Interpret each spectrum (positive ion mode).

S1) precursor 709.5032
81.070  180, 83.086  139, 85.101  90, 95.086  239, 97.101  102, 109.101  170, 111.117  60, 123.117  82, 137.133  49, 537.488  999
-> Likely formula C37H73O10P ([M+H]+, ion C37H74O10P+). Class: Glycerophospholipids. Observed at 334 s.
Assigned peaks: 81.070 C6H9+ | 83.086 C6H11+ | 85.101 C6H13+ | 95.086 C7H11+ | 97.101 C7H13+ | 109.101 C8H13+ | 111.117 C8H15+ | 123.117 C9H15+ | 137.133 C10H17+ | 537.488 C34H65O4+

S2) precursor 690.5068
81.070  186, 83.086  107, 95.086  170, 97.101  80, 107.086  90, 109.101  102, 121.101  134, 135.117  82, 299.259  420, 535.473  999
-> Ion formula C37H73NO8P+; adduct and structure open. Class: Glycerophospholipids. Observed at 335 s.
Assigned peaks: 81.070 C6H9+ | 83.086 C6H11+ | 95.086 C7H11+ | 97.101 C7H13+ | 107.086 C8H11+ | 109.101 C8H13+ | 121.101 C9H13+ | 135.117 C10H15+ | 299.259 C18H35O3+ | 535.473 C34H63O4+

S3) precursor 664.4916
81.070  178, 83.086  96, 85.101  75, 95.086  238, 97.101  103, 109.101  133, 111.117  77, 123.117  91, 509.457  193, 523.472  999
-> PE 30:0, C35H70NO8P, [M+H]+; phosphatidylethanolamine by its class-specific fragments. Only the total of carbons and double bonds is known. Observed at 339 s.
Assigned peaks: 81.070 C6H9+ | 83.086 C6H11+ | 85.101 C6H13+ | 95.086 C7H11+ | 97.101 C7H13+ | 109.101 C8H13+ | 111.117 C8H15+ | 123.117 C9H15+ | 509.457 C32H61O4+ | 523.472 C33H63O4+

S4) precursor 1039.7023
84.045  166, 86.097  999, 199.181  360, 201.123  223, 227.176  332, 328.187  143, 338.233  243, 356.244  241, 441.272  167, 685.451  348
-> [M+NH4]+ of C52H91N7O13: Surfactin B, CC(C)CCCCCCCCC1CC(=O)NC(CCC(=O)O)C(=O)NC(CC(C)C)C(=O)NC(CC(C)C)C(=O)NC(C(C)C)C(=O)NC(CC(=O)O)C(=O)NC(CC(C)C)C(=O)NC(CC(C)C)C(=O)O1, or an isomer much like it. Class: Peptidomimetics. Observed at 341 s.
Ranked candidates for C52H91N7O13 [M+NH4]+: Surfactin B, CC(C)CCCCCCCCC1CC(=O)NC(CCC(=O)O)C(=O)NC(CC(C)C)C(=O)NC(CC(C)C)C(=O)NC(C(C)C)C(=O)NC(CC(=O)O)C(=O)NC(CC(C)C)C(=O)NC(CC(C)C)C(=O)O1 17% | Surfactin, CCCCCCCCCCCC1CC(=O)NC(CCC(=O)O)C(=O)NC(CC(C)C)C(=O)NC(CC(C)C)C(=O)NC(C(C)C)C(=O)NC(CC(=O)O)C(=O)NC(CC(C)C)C(=O)NC(CC(C)C)C(=O)O1 9% | CCC(C)C1NC(=O)C(CC(C)C)NC(=O)C(CC(=O)O)NC(=O)C(C(C)C)NC(=O)C(CC(C)C)NC(=O)C(CC(C)C)NC(=O)C(CCC(=O)O)NC(=O)CC(CCCCCCCCC(C)C)OC1=O 6% | CCC(C)CCCCCCCC1CC(=O)NC(CCC(=O)O)C(=O)NC(CC(C)C)C(=O)NC(CC(C)C)C(=O)NC(C(C)C)C(=O)NC(CC(=O)O)C(=O)NC(CC(C)C)C(=O)NC(CC(C)C)C(=O)O1 4% | none of these 64%
Assigned peaks: 84.045 C4H6NO+ | 86.097 C5H12N+ | 199.181 C11H23N2O+ | 201.123 C9H17N2O3+ | 227.176 C12H23N2O2+

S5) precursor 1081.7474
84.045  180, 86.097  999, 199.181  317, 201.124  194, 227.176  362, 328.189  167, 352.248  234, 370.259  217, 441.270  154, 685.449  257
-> Likely formula C55H97N7O13 ([M+NH4]+, ion C55H101N8O13+). Class: Peptidomimetics. Observed at 345 s.
Assigned peaks: 84.045 C4H6NO+ | 86.097 C5H12N+ | 199.181 C11H23N2O+ | 201.124 C9H17N2O3+ | 227.176 C12H23N2O2+ | 328.189 C16H22N7O+ | 352.248 C20H34NO4+ | 370.259 C20H36NO5+

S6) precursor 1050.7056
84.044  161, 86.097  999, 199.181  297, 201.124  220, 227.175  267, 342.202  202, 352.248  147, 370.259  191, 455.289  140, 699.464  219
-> Likely formula C54H95N7O13 ([M+H]+, ion C54H96N7O13+). Class: Peptidomimetics. Observed at 348 s.
Ranked candidates for C54H95N7O13 [M+H]+: CC(C)CCCCCCCCCC1CC(=O)NC(CCC(=O)O)C(=O)NC(CC(C)C)C(=O)NC(CC(C)C)C(=O)NC(CC(C)C)C(=O)NC(CC(=O)O)C(=O)NC(CC(C)C)C(=O)NC(CC(C)C)C(=O)O1 (in silico) 19% | [Ile4,7]Surfactin, CCCCCCCCCCCCC1CC(=O)NC(CCC(=O)O)C(=O)NC(CC(C)C)C(=O)NC(CC(C)C)C(=O)NC(C(C)CC)C(=O)NC(CC(=O)O)C(=O)NC(CC(C)C)C(=O)NC(C(C)CC)C(=O)O1 3% | none of these 78%
Assigned peaks: 84.044 C4H6NO+ | 86.097 C5H12N+ | 199.181 C11H23N2O+ | 201.124 C9H17N2O3+ | 227.175 C12H23N2O2+ | 342.202 C16H28N3O5+ | 352.248 C20H34NO4+

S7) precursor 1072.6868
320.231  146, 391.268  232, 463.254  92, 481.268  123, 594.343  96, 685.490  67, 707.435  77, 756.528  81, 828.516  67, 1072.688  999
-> [M+Na]+ of C54H95N7O13: Surfactin D, CC(C)CCCCCCCCCCC1CC(=O)NC(CCC(=O)O)C(=O)NC(CC(C)C)C(=O)NC(CC(C)C)C(=O)NC(C(C)C)C(=O)NC(CC(=O)O)C(=O)NC(CC(C)C)C(=O)NC(CC(C)C)C(=O)O1, or an isomer much like it. Observed at 350 s.
Ranked candidates for C54H95N7O13 [M+Na]+: Surfactin D, CC(C)CCCCCCCCCCC1CC(=O)NC(CCC(=O)O)C(=O)NC(CC(C)C)C(=O)NC(CC(C)C)C(=O)NC(C(C)C)C(=O)NC(CC(=O)O)C(=O)NC(CC(C)C)C(=O)NC(CC(C)C)C(=O)O1 35% | CCC(C)CCCCCCCCC1CC(=O)NC(CCC(=O)OC)C(=O)NC(CC(C)C)C(=O)NC(CC(C)C)C(=O)NC(C(C)C)C(=O)NC(CC(=O)O)C(=O)NC(CC(C)C)C(=O)NC(CC(C)C)C(=O)O1 9% | CCCC1NC(=O)C(CCC(=O)O)NC(=O)CC(CCCCCCCCCCCC(C)C)OC(=O)C(C(C)C)NC(=O)C(CC(C)C)NC(=O)C(CC(=O)O)NC(=O)C(CC(C)C)NC(=O)C(CC(C)C)NC1=O 7% | CCC(C)C1NC(=O)C(CC(C)C)NC(=O)C(CC(=O)O)NC(=O)C(C(C)C)NC(=O)C(CC(C)C)NC(=O)C(CC(C)C)NC(=O)C(CCC(=O)O)NC(=O)CC(CCCCCCCCCCC(C)C)OC1=O (in silico) 4% | CCC(C)CCCCCCCCC1CC(=O)NC(CCC(=O)OC)C(=O)NC(CC(C)C)C(=O)NC(CC(C)C)C(=O)NC(C(C)C)C(=O)NC(CC(=O)O)C(=O)NC(CC(C)C)C(=O)NC(C(C)CC)C(=O)O1 4% | none of these 41%

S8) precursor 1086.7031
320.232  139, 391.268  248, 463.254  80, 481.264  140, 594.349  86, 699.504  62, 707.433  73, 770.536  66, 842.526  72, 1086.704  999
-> Level 3: related to the [M+Na]+ ion of Surfactin B, CC(C)CCCCCCCCC1CC(=O)NC(CCC(=O)O)C(=O)NC(CC(C)C)C(=O)NC(CC(C)C)C(=O)NC(C(C)C)C(=O)NC(CC(=O)O)C(=O)NC(CC(C)C)C(=O)NC(CC(C)C)C(=O)O1, with +C3H6 (+42.0470 Da). Formula C55H97N7O13, [M+Na]+. Reads as C3H6 more (longer chain). The scaffold is a hypothesis. Observed at 355 s.
Assigned peaks: 320.232 C16H31N3NaO2+ | 1086.704 C55H97N7NaO13+ (precursor)

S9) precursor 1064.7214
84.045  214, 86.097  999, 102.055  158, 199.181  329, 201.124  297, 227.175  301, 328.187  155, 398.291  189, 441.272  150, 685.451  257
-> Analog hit: Surfactin B | CC(C)CCCCCCCCC1CC(=O)NC(CCC(=O)O)C(=O)NC(CC(C)C)C(=O)NC(CC(C)C)C(=O)NC(C(C)C)C(=O)NC(CC(=O)O)C(=O)NC(CC(C)C)C(=O)NC(CC(C)C)C(=O)O1 | [M+H]+ | delta +42.0470 | +C3H6. So [M+H]+ of C55H97N7O13. Likely change: C3H6 more (longer chain). Observed at 355 s.
Assigned peaks: 84.045 C4H6NO+ | 86.097 C5H12N+ | 102.055 C4H8NO2+ | 199.181 C11H23N2O+ | 201.124 C9H17N2O3+ | 227.175 C12H23N2O2+ | 328.187 C15H26N3O5+ | 441.272 C21H37N4O6+

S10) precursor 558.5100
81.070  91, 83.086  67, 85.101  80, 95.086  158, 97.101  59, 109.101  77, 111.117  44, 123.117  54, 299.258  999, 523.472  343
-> Fragments are those of a diacylglycerol. Mass fits DG 15:0_15:0, C33H64O5, as [M+NH4]+. Branching and the place of the chain on the backbone are not determined. Observed at 359 s.
Assigned peaks: 81.070 C6H9+ | 83.086 C6H11+ | 85.101 C6H13+ | 95.086 C7H11+ | 97.101 C7H13+ | 109.101 C8H13+ | 111.117 C8H15+ | 123.117 C9H15+ | 299.258 C18H35O3+ | 523.472 C33H63O4+ (H2O + NH3 lost)

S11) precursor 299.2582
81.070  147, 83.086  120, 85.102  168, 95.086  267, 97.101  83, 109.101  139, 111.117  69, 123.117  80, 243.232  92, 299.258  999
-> Ion formula C18H35O3+; adduct and structure open. Observed at 360 s.
Assigned peaks: 81.070 C6H9+ | 83.086 C6H11+ | 85.102 C6H13+ | 95.086 C7H11+ | 97.101 C7H13+ | 109.101 C8H13+ | 111.117 C8H15+ | 123.117 C9H15+ | 243.232 C15H31O2+ (C3H4O lost) | 299.258 C18H35O3+ (precursor)

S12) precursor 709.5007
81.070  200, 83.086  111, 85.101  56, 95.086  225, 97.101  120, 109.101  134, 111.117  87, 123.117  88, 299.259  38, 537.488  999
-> Likely formula C37H73O10P ([M+H]+, ion C37H74O10P+). Class: Glycerophospholipids. Observed at 360 s.
Assigned peaks: 81.070 C6H9+ | 83.086 C6H11+ | 85.101 C6H13+ | 95.086 C7H11+ | 97.101 C7H13+ | 109.101 C8H13+ | 111.117 C8H15+ | 123.117 C9H15+ | 537.488 C34H65O4+

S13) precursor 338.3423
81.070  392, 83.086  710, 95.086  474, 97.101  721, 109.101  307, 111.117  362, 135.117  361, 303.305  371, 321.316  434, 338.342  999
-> Ion formula C22H44NO+; adduct and structure open. Class: Fatty Acyls. Observed at 370 s.
Assigned peaks: 81.070 C6H9+ | 83.086 C6H11+ | 95.086 C7H11+ | 97.101 C7H13+ | 109.101 C8H13+ | 111.117 C8H15+ | 135.117 C10H15+ | 303.305 C22H39+ (H2O + NH3 lost) | 321.316 C22H41O+ (NH3 lost) | 338.342 C22H44NO+ (precursor)

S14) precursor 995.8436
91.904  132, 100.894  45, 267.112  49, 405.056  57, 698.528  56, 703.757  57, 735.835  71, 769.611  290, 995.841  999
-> Unknown. Observed at 372 s.

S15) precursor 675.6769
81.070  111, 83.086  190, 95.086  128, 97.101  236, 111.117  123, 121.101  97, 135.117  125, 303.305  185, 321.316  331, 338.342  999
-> Ion formula C44H87N2O2+; adduct and structure open. Class: Fatty Acyls. Observed at 373 s.
Assigned peaks: 81.070 C6H9+ | 83.086 C6H11+ | 95.086 C7H11+ | 97.101 C7H13+ | 111.117 C8H15+ | 121.101 C9H13+ | 135.117 C10H15+ | 303.305 C22H39+ | 321.316 C22H41O+ | 338.342 C22H44NO+

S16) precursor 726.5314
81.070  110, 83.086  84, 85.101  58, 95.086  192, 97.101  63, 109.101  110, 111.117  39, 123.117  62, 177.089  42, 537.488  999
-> Lipid: PG 31:0 (C37H73O10P, [M+NH4]+). Sum composition; the individual chains are not resolved. Observed at 376 s.
Assigned peaks: 81.070 C6H9+ | 83.086 C6H11+ | 85.101 C6H13+ | 95.086 C7H11+ | 97.101 C7H13+ | 109.101 C8H13+ | 123.117 C9H15+ | 537.488 C34H65O4+

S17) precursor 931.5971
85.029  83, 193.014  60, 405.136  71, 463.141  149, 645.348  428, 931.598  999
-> No annotation. Observed at 378 s.

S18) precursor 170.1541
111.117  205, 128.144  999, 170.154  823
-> Likely formula C10H19NO ([M+H]+, ion C10H20NO+). Observed at 382 s.
Assigned peaks: 111.117 C8H15+ (C2H5NO lost) | 128.144 C8H18N+ (C2H2O lost) | 170.154 C10H20NO+ (precursor)

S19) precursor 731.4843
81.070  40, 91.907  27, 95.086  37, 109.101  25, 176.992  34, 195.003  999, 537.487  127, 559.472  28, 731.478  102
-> Likely formula C37H73O10P ([M+Na]+, ion C37H73NaO10P+). Class: Glycerophospholipids. Observed at 393 s.
Assigned peaks: 81.070 C6H9+ | 195.003 C3H9NaO6P+ | 731.478 C37H73NaO10P+ (precursor)

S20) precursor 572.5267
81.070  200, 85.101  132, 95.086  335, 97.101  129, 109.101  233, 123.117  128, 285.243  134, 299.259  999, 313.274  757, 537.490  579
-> Fragments are those of a diacylglycerol. Mass fits DG 15:0_16:0, C34H66O5, as [M+NH4]+. Branching and the place of the chain on the backbone are not determined. Observed at 397 s.
Assigned peaks: 81.070 C6H9+ | 85.101 C6H13+ | 95.086 C7H11+ | 97.101 C7H13+ | 109.101 C8H13+ | 123.117 C9H15+ | 285.243 C17H33O3+ | 299.259 C18H35O3+ | 313.274 C19H37O3+ | 537.490 C34H65O4+ (H2O + NH3 lost)

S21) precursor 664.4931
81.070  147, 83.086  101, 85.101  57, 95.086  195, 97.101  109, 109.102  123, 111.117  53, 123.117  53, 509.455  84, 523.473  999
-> Lipid: PE 30:0 (C35H70NO8P, [M+H]+). Observed at 404 s.
Assigned peaks: 81.070 C6H9+ | 83.086 C6H11+ | 85.101 C6H13+ | 95.086 C7H11+ | 97.101 C7H13+ | 109.102 C8H13+ | 111.117 C8H15+ | 123.117 C9H15+ | 523.473 C33H63O4+

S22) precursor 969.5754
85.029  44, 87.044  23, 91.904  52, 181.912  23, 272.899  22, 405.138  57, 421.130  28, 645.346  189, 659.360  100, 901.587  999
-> Unknown. Observed at 405 s.

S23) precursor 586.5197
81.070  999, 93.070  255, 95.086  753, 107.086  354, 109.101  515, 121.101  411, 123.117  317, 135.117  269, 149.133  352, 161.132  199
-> Ion formula C38H68NO3+; adduct and structure open. Observed at 419 s.
Assigned peaks: 81.070 C6H9+ | 93.070 C7H9+ | 95.086 C7H11+ | 107.086 C8H11+ | 109.101 C8H13+ | 121.101 C9H13+ | 123.117 C9H15+ | 135.117 C10H15+ | 149.133 C11H17+ | 161.132 C12H17+

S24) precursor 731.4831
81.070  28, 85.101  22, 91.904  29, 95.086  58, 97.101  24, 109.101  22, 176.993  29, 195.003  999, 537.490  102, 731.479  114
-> Likely formula C37H73O10P ([M+Na]+, ion C37H73NaO10P+). Class: Glycerophospholipids. Observed at 420 s.
Assigned peaks: 95.086 C7H11+ | 195.003 C3H9NaO6P+ | 537.490 C34H65O4+ | 731.479 C37H73NaO10P+ (precursor)

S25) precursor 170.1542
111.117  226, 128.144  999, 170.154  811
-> Likely formula C10H19NO ([M+H]+, ion C10H20NO+). Observed at 423 s.
Assigned peaks: 111.117 C8H15+ (C2H5NO lost) | 128.144 C8H18N+ (C2H2O lost) | 170.154 C10H20NO+ (precursor)

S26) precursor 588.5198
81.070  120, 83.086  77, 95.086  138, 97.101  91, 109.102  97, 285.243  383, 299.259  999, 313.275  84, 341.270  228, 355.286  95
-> Likely formula C34H66O6 ([M+NH4]+, ion C34H70NO6+). Observed at 424 s.
Assigned peaks: 81.070 C6H9+ | 83.086 C6H11+ | 95.086 C7H11+ | 97.101 C7H13+ | 109.102 C8H13+ | 285.243 C17H33O3+ | 299.259 C18H35O3+

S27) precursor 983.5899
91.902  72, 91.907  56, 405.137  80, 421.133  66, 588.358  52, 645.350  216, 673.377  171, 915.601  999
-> No annotation. Observed at 428 s.

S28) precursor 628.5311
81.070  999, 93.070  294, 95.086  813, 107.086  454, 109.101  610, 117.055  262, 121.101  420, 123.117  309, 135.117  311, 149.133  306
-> Likely formula C40H66O4 ([M+NH4]+, ion C40H70NO4+). Class: Prenol lipids. Observed at 428 s.
Assigned peaks: 81.070 C6H9+ | 93.070 C7H9+ | 95.086 C7H11+ | 107.086 C8H11+ | 109.101 C8H13+ | 117.055 C5H9O3+ | 121.101 C9H13+ | 123.117 C9H15+ | 135.117 C10H15+ | 149.133 C11H17+

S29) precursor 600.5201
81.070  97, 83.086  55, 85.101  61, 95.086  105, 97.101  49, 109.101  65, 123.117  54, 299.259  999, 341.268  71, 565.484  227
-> Likely formula C35H66O6 ([M+NH4]+, ion C35H70NO6+). Class: Glycerolipids. Observed at 431 s.
Assigned peaks: 81.070 C6H9+ | 83.086 C6H11+ | 85.101 C6H13+ | 95.086 C7H11+ | 97.101 C7H13+ | 109.101 C8H13+ | 123.117 C9H15+ | 299.259 C18H35O3+ | 341.268 C20H37O4+ | 565.484 C35H65O5+ (H2O + NH3 lost)

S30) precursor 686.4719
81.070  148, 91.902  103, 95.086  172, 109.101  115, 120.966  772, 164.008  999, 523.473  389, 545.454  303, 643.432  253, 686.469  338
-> Likely formula C35H70NO8P ([M+Na]+, ion C35H70NNaO8P+). Class: Glycerophospholipids. Observed at 436 s.
Assigned peaks: 81.070 C6H9+ | 95.086 C7H11+ | 109.101 C8H13+ | 164.008 C2H8NNaO4P+ | 523.473 C33H63O4+ | 545.454 C33H62NaO4+ | 643.432 C33H65NaO8P+ (C2H5N lost) | 686.469 C35H70NNaO8P+ (precursor)

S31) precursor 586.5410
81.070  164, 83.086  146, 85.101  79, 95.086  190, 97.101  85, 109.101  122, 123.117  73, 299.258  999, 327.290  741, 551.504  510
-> Lipid: DG 15:0_17:0 (C35H68O5, [M+NH4]+). The spectrum gives chain length, not branching or attachment site. Observed at 438 s.
Assigned peaks: 81.070 C6H9+ | 83.086 C6H11+ | 85.101 C6H13+ | 95.086 C7H11+ | 97.101 C7H13+ | 109.101 C8H13+ | 123.117 C9H15+ | 299.258 C18H35O3+ | 327.290 C20H39O3+ | 551.504 C35H67O4+ (H2O + NH3 lost)

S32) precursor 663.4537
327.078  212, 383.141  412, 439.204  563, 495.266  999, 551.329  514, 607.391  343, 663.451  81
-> C42H63O4P, seen as [M+H]+. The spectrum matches Tris(2,4-di-tert-butylphenyl)phosphate, CC(C)(C)c1ccc(OP(=O)(Oc2ccc(C(C)(C)C)cc2C(C)(C)C)Oc2ccc(C(C)(C)C)cc2C(C)(C)C)c(C(C)(C)C)c1 (MSI level 2). A positional isomer or stereoisomer could give the same spectrum. Class: Organic phosphoric acids and derivatives. Observed at 455 s.
Assigned peaks: 383.141 C22H24O4P+ | 439.204 C26H32O4P+ | 495.266 C30H40O4P+ | 551.329 C34H48O4P+ | 607.391 C38H56O4P+ (C4H8 lost) | 663.451 C42H64O4P+ (precursor)

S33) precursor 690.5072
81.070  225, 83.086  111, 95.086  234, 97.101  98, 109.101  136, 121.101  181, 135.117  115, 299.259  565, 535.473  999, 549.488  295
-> Ion formula C37H73NO8P+; adduct and structure open. Class: Glycerophospholipids. Observed at 462 s.
Assigned peaks: 81.070 C6H9+ | 83.086 C6H11+ | 95.086 C7H11+ | 97.101 C7H13+ | 109.101 C8H13+ | 121.101 C9H13+ | 135.117 C10H15+ | 299.259 C18H35O3+ | 535.473 C34H63O4+ | 549.488 C35H65O4+

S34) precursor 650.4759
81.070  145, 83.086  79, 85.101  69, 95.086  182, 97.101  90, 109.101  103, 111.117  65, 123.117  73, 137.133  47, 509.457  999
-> [M+H]+ of PE 29:0, C34H68NO8P (rule-based lipid annotation). Only the total of carbons and double bonds is known. Observed at 462 s.
Assigned peaks: 81.070 C6H9+ | 83.086 C6H11+ | 85.101 C6H13+ | 95.086 C7H11+ | 97.101 C7H13+ | 109.101 C8H13+ | 111.117 C8H15+ | 123.117 C9H15+ | 137.133 C10H17+ | 509.457 C32H61O4+

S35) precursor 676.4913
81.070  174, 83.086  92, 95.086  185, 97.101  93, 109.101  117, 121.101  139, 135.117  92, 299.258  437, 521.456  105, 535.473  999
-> [M+H]+ of PE 31:1, C36H70NO8P (rule-based lipid annotation). Observed at 462 s.
Assigned peaks: 81.070 C6H9+ | 83.086 C6H11+ | 95.086 C7H11+ | 97.101 C7H13+ | 109.101 C8H13+ | 121.101 C9H13+ | 135.117 C10H15+ | 299.258 C18H35O3+ | 521.456 C33H61O4+ | 535.473 C34H63O4+

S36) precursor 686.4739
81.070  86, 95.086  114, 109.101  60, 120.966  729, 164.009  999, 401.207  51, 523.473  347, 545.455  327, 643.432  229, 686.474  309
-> Likely formula C35H70NO8P ([M+Na]+, ion C35H70NNaO8P+). Class: Glycerophospholipids. Observed at 463 s.
Assigned peaks: 81.070 C6H9+ | 95.086 C7H11+ | 109.101 C8H13+ | 164.009 C2H8NNaO4P+ | 401.207 C18H35NaO6P+ | 523.473 C33H63O4+ | 545.455 C33H62NaO4+ | 643.432 C33H65NaO8P+ (C2H5N lost) | 686.474 C35H70NNaO8P+ (precursor)

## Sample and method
Species: Bacillus subtilis
Mass spectrometer: Q Exactive
Dataset: Bacillus-Fungus interaction IV
Keywords: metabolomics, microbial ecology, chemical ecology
